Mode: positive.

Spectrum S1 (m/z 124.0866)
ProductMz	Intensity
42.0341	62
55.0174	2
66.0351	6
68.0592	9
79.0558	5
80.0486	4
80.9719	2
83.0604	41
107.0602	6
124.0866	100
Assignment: The ion is C6H10N3+. (p = 0.98).
Peaks: 42.0341: C2H4N+ (loss of C4H6N2); 80.0486: C5H6N+ (loss of CH4N2); 83.0604: C4H7N2+ (loss of C2H3N); 107.0602: C6H7N2+ (loss of NH3); 124.0866: C6H10N3+ (precursor)

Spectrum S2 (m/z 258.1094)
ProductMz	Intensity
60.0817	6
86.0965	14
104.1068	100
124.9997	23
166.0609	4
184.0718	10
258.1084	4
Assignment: Neutral formula C8H20NO6P ([M+H]+); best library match Glycero-3-phosphocholine, SMILES C[N+](C)(C)CCOP(=O)([O-])OCC(O)CO. A positional isomer or stereoisomer could give the same spectrum.
Peaks: 60.0817: C3H10N+; 86.0965: C5H12N+; 104.1068: C5H14NO+; 124.9997: C2H6O4P+; 258.1084: C8H21NO6P+ (precursor)

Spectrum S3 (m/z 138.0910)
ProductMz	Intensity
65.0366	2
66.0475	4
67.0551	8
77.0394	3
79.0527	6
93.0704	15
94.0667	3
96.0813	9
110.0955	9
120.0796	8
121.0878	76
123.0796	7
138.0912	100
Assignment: C8H12NO+; most likely C8H11NO as [M+H]+. No structure assigned. (p = 0.73).
Candidates, with the chance of each: 2,4,6-Trimethylpyridine 1-oxide, Cc1cc(C)[n+]([O-])c(C)c1 as [M+H]+ 25%; 1-hydroxy-2,4,5-trimethylpyridin-1-ium, Cc1cc(C)[n+](O)cc1C as [M]+ 13%; 1-hydroxy-2,3,6-trimethylpyridin-1-ium, Cc1ccc(C)[n+](O)c1C as [M]+ 9%; 1-hydroxy-2,3,4-trimethylpyridin-1-ium, Cc1cc[n+](O)c(C)c1C as [M]+ 7%; 2,3,5-trimethyl-1-oxidopyridin-1-ium, Cc1cc(C)c(C)[n+]([O-])c1 as [M+H]+ 4%; something else 42%
Peaks: 67.0551: C5H7+ (loss of C3H5NO); 93.0704: C7H9+ (loss of CH3NO); 96.0813: C6H10N+ (loss of C2H2O); 110.0955: C7H12N+ (loss of CO); 120.0796: C8H10N+ (loss of H2O); 121.0878: C8H11N+•; 138.0912: C8H12NO+ (precursor)

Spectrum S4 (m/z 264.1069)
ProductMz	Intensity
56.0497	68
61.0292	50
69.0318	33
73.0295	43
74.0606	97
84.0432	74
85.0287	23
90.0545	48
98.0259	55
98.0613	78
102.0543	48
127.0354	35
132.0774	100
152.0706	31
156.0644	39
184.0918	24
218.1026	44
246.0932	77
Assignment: The ion is C10H18NO7+. (p = 0.91).
Peaks: 56.0497: C3H6N+; 61.0292: C2H5O2+; 74.0606: C3H8NO+; 85.0287: C4H5O2+; 90.0545: C3H8NO2+; 102.0543: C4H8NO2+; 152.0706: C8H10NO2+; 156.0644: C7H10NO3+; 218.1026: C9H16NO5+ (loss of CH2O2)

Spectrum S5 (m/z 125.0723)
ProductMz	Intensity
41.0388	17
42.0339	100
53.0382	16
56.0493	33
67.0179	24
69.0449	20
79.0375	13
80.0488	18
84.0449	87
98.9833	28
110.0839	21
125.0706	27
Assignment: The ion is C6H9N2O+. (p = 0.91).
Peaks: 41.0388: C3H5+ (loss of C3H4N2O); 42.0339: C2H4N+ (loss of C4H5NO); 53.0382: C4H5+ (loss of C2H4N2O); 56.0493: C3H6N+ (loss of C3H3NO); 67.0179: C4H3O+ (loss of C2H6N2); 69.0449: C3H5N2+ (loss of C3H4O); 80.0488: C5H6N+ (loss of CH3NO); 84.0449: C4H6NO+ (loss of C2H3N); 125.0706: C6H9N2O+ (precursor)

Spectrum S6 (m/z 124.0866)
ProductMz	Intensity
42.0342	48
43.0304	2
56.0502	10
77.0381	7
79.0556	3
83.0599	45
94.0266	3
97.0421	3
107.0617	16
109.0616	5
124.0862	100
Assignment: The ion is C6H10N3+. (p = 1.00).
Peaks: 42.0342: C2H4N+ (loss of C4H6N2); 56.0502: C3H6N+ (loss of C3H4N2); 83.0599: C4H7N2+ (loss of C2H3N); 124.0862: C6H10N3+ (precursor)

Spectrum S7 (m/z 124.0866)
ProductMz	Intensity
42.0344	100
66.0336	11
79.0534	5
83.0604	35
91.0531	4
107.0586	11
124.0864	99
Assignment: The ion is C6H10N3+. (p = 1.00).
Peaks: 42.0344: C2H4N+ (loss of C4H6N2); 66.0336: C4H4N+ (loss of C2H6N2); 83.0604: C4H7N2+ (loss of C2H3N); 124.0864: C6H10N3+ (precursor)

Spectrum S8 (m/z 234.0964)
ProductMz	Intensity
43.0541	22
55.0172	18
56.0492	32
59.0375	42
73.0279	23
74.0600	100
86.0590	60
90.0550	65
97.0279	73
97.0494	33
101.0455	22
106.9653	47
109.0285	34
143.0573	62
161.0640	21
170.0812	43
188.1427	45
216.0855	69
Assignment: The ion is C9H16NO6+. (p = 0.95).
Peaks: 43.0541: C3H7+; 55.0172: C3H3O+; 56.0492: C3H6N+; 73.0279: C3H5O2+; 74.0600: C3H8NO+; 86.0590: C4H8NO+; 90.0550: C3H8NO2+; 97.0279: C5H5O2+; 109.0285: C6H5O2+; 170.0812: C8H12NO3+ (loss of CH2O2 + H2O); 216.0855: C9H14NO5+ (loss of H2O)

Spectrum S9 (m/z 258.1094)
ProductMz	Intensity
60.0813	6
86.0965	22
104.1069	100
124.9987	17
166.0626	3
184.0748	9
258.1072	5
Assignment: [M+H]+, C8H20NO6P, C[N+](C)(C)CCOP(=O)([O-])OCC(O)CO, Glycero-3-phosphocholine [level 2].
Peaks: 60.0813: C3H10N+; 86.0965: C5H12N+; 104.1069: C5H14NO+; 124.9987: C2H6O4P+; 166.0626: C5H13NO3P+ (loss of C3H8O3); 258.1072: C8H21NO6P+ (precursor)

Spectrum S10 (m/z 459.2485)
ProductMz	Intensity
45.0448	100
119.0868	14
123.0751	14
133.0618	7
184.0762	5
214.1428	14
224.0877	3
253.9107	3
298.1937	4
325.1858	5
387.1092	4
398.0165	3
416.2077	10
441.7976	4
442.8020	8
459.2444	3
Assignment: Unassigned.

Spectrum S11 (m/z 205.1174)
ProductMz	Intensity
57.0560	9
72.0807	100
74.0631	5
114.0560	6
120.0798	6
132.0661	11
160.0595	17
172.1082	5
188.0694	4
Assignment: C8H17N2O4+; most likely C8H16N2O4 as [M+H]+. No structure assigned. (p = 0.97).
Candidates for C8H16N2O4 [M+H]+, with the chance of each: 2-[carboxymethyl-[2-(dimethylamino)ethyl]amino]acetic acid, CN(C)CCN(CC(=O)O)CC(=O)O 19%; something else 81%
Peaks: 72.0807: C4H10N+; 132.0661: C5H10NO3+ (loss of C3H7NO); 160.0595: C6H10NO4+ (loss of C2H7N)

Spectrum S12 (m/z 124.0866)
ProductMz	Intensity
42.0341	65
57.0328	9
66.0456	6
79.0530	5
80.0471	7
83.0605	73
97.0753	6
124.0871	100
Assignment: The ion is C6H10N3+. (p = 1.00).
Peaks: 42.0341: C2H4N+ (loss of C4H6N2); 83.0605: C4H7N2+ (loss of C2H3N); 97.0753: C5H9N2+ (loss of HCN); 124.0871: C6H10N3+ (precursor)

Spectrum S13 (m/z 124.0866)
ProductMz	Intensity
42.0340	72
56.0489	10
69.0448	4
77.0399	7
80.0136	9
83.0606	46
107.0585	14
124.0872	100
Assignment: The ion is C6H10N3+. (p = 1.00).
Peaks: 42.0340: C2H4N+ (loss of C4H6N2); 56.0489: C3H6N+ (loss of C3H4N2); 69.0448: C3H5N2+ (loss of C3H5N); 83.0606: C4H7N2+ (loss of C2H3N); 124.0872: C6H10N3+ (precursor)

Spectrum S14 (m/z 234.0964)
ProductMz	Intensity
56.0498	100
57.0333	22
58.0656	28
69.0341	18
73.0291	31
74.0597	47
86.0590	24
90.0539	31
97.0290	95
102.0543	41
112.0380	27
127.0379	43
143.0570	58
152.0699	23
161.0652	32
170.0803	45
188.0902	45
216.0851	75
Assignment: The ion is C9H16NO6+. (p = 1.00).
Peaks: 56.0498: C3H6N+; 57.0333: C3H5O+; 58.0656: C3H8N+; 69.0341: C4H5O+; 73.0291: C3H5O2+; 74.0597: C3H8NO+; 86.0590: C4H8NO+; 90.0539: C3H8NO2+; 97.0290: C5H5O2+; 102.0543: C4H8NO2+; 127.0379: C6H7O3+; 152.0699: C8H10NO2+ (loss of CH6O4); 170.0803: C8H12NO3+ (loss of CH2O2 + H2O); 216.0851: C9H14NO5+ (loss of H2O)

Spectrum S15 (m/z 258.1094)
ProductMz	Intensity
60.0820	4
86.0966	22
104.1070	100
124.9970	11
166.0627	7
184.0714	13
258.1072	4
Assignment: [M+H]+ of Glycero-3-phosphocholine (C8H20NO6P); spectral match. C[N+](C)(C)CCOP(=O)([O-])OCC(O)CO Isomers are not excluded.
Peaks: 86.0966: C5H12N+; 104.1070: C5H14NO+; 166.0627: C5H13NO3P+ (loss of C3H8O3); 258.1072: C8H21NO6P+ (precursor)

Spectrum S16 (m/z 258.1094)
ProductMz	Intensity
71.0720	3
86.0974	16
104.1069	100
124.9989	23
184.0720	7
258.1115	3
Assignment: No annotation.

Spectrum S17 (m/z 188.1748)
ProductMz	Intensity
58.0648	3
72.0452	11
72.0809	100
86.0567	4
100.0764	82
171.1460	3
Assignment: Level 3: C9H21N3O | [M+H]+ | N1-Acetylspermidine or isomer | CC(=O)NCCCNCCCCN.
Peaks: 58.0648: C3H8N+; 72.0452: C3H6NO+; 72.0809: C4H10N+; 100.0764: C5H10NO+ (loss of C4H12N2)

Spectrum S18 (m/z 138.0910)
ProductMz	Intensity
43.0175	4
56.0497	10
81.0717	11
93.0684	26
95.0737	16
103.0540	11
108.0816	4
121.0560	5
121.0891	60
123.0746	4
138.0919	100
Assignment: C8H12NO+; most likely C8H11NO as [M+H]+. No structure assigned. (p = 0.97).
Candidates for C8H11NO [M+H]+, with the chance of each: CC1=CC=C(C=NO)CC1 13%; CC1=CCC(C=NO)=CC1 10%; something else 77%
Peaks: 43.0175: C2H3O+ (loss of C6H9N); 56.0497: C3H6N+ (loss of C5H6O); 103.0540: C8H7+ (loss of H2O + NH3); 108.0816: C7H10N+ (loss of CH2O); 121.0891: C8H11N+•; 138.0919: C8H12NO+ (precursor)

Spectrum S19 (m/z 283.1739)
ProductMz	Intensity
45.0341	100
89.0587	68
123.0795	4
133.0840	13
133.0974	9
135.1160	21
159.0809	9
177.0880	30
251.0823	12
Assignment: C12H26O7, seen as [M+H]+; assigned to Hexaethylene glycol, OCCOCCOCCOCCOCCOCCO. (p = 0.94).
Candidates for C12H26O7 [M+H]+, with the chance of each: Hexaethylene glycol, OCCOCCOCCOCCOCCOCCO 94%; something else 6%
Peaks: 45.0341: C2H5O+; 89.0587: C4H9O2+ (piece *CCOCCO); 135.1160: C10H15+

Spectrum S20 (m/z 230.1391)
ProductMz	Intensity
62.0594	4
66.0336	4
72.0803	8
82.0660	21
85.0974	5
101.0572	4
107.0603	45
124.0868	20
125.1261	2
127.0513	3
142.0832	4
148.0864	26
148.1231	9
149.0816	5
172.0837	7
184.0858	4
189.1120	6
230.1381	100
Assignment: The ion is C12H16N5+. (p = 0.91).
Peaks: 66.0336: C4H4N+; 72.0803: C4H10N+; 82.0660: C5H8N+; 107.0603: C6H7N2+; 124.0868: C6H10N3+; 148.0864: C8H10N3+ (loss of C4H6N2); 149.0816: C7H9N4+ (loss of C5H7N); 184.0858: C11H10N3+ (loss of CH6N2); 230.1381: C12H16N5+ (precursor)

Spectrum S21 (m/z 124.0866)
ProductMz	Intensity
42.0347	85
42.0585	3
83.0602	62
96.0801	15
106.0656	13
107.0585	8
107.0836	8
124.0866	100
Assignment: The ion is C6H10N3+. (p = 1.00).
Peaks: 42.0347: C2H4N+ (loss of C4H6N2); 83.0602: C4H7N2+ (loss of C2H3N); 124.0866: C6H10N3+ (precursor)

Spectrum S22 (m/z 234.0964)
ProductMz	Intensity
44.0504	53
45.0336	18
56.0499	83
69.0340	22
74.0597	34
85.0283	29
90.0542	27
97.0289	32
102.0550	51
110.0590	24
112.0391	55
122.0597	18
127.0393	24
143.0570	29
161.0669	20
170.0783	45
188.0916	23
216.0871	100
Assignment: The ion is C9H16NO6+. (p = 0.99).
Peaks: 44.0504: C2H6N+; 45.0336: C2H5O+; 56.0499: C3H6N+; 69.0340: C4H5O+; 74.0597: C3H8NO+; 85.0283: C4H5O2+; 90.0542: C3H8NO2+; 97.0289: C5H5O2+; 102.0550: C4H8NO2+; 110.0590: C6H8NO+; 112.0391: C5H6NO2+; 122.0597: C7H8NO+; 127.0393: C6H7O3+; 188.0916: C8H14NO4+ (loss of CH2O2); 216.0871: C9H14NO5+ (loss of H2O)

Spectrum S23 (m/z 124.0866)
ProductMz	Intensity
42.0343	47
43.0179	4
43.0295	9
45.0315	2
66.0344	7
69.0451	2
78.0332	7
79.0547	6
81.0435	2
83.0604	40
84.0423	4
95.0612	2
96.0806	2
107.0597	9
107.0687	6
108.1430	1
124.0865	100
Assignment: The ion is C6H10N3+. (p = 1.00).
Peaks: 42.0343: C2H4N+ (loss of C4H6N2); 66.0344: C4H4N+ (loss of C2H6N2); 78.0332: C5H4N+ (loss of CH6N2); 83.0604: C4H7N2+ (loss of C2H3N); 107.0597: C6H7N2+ (loss of NH3); 124.0865: C6H10N3+ (precursor)

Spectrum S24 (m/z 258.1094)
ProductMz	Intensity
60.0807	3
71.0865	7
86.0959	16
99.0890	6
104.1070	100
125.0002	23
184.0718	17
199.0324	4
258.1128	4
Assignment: Glycero-3-phosphocholine, C8H20NO6P, [M+H]+, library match (level 2). SMILES C[N+](C)(C)CCOP(=O)([O-])OCC(O)CO A positional isomer or stereoisomer could give the same spectrum.
Peaks: 60.0807: C3H10N+; 86.0959: C5H12N+; 104.1070: C5H14NO+; 125.0002: C2H6O4P+; 258.1128: C8H21NO6P+ (precursor)

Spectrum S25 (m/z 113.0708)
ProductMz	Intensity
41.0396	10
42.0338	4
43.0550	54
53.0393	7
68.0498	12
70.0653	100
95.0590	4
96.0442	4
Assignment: C5H9N2O+; most likely C5H8N2O as [M+H]+. No structure assigned. (p = 0.95).
Peaks: 43.0550: C3H7+ (loss of C2H2N2O); 53.0393: C4H5+ (loss of CH4N2O); 68.0498: C4H6N+ (loss of CH3NO); 70.0653: C4H8N+ (loss of HNCO)

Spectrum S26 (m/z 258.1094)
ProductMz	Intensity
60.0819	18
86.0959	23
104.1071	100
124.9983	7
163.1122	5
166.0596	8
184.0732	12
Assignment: C8H20NO6P, seen as [M+H]+. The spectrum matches Glycero-3-phosphocholine, C[N+](C)(C)CCOP(=O)([O-])OCC(O)CO (MSI level 2).
Peaks: 86.0959: C5H12N+; 104.1071: C5H14NO+; 184.0732: C5H15NO4P+ (loss of C3H6O2)

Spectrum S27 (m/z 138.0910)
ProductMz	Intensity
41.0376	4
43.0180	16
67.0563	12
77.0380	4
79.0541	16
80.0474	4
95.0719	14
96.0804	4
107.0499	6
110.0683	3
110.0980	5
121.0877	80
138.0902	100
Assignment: The ion is C8H12NO+. (p = 0.99).
Candidates, with the chance of each: 2,4,6-Trimethylpyridine 1-oxide, Cc1cc(C)[n+]([O-])c(C)c1 as [M+H]+ 17%; 1-hydroxy-3,4,5-trimethylpyridin-1-ium, Cc1c[n+](O)cc(C)c1C as [M]+ 9%; 1-hydroxy-2,3,4-trimethylpyridin-1-ium, Cc1cc[n+](O)c(C)c1C as [M]+ 9%; 1-hydroxy-2,3,6-trimethylpyridin-1-ium, Cc1ccc(C)[n+](O)c1C as [M]+ 8%; 2,4,5-trimethyl-1-oxidopyridin-1-ium, Cc1cc(C)[n+]([O-])cc1C as [M+H]+ 4%; something else 53%
Peaks: 41.0376: C3H5+ (loss of C5H7NO); 43.0180: C2H3O+ (loss of C6H9N); 77.0380: C6H5+ (loss of C2H7NO); 79.0541: C6H7+ (loss of C2H5NO); 96.0804: C6H10N+ (loss of C2H2O); 107.0499: C7H7O+ (loss of CH5N); 121.0877: C8H11N+•; 138.0902: C8H12NO+ (precursor)

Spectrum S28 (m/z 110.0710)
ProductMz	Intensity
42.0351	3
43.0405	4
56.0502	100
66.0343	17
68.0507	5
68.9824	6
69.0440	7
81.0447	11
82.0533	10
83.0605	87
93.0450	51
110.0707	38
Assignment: The ion is C5H8N3+. May be an in-source fragment. (p = 1.00).
Peaks: 56.0502: C3H6N+ (loss of C2H2N2); 66.0343: C4H4N+ (loss of CH4N2); 69.0440: C3H5N2+ (loss of C2H3N); 81.0447: C4H5N2+ (loss of CH3N); 83.0605: C4H7N2+ (loss of HCN); 93.0450: C5H5N2+ (loss of NH3); 110.0707: C5H8N3+ (precursor)

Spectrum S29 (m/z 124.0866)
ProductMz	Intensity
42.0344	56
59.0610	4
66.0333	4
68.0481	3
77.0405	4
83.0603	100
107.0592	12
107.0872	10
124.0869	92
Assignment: The ion is C6H10N3+. (p = 1.00).
Peaks: 42.0344: C2H4N+ (loss of C4H6N2); 59.0610: C2H7N2+ (loss of C4H3N); 83.0603: C4H7N2+ (loss of C2H3N); 124.0869: C6H10N3+ (precursor)

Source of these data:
Organism: Homo sapiens
Instrument: 6545 Q-TOF LC/MS
Study: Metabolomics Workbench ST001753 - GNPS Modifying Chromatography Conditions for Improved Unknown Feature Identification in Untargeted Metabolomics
Keywords: GNPS
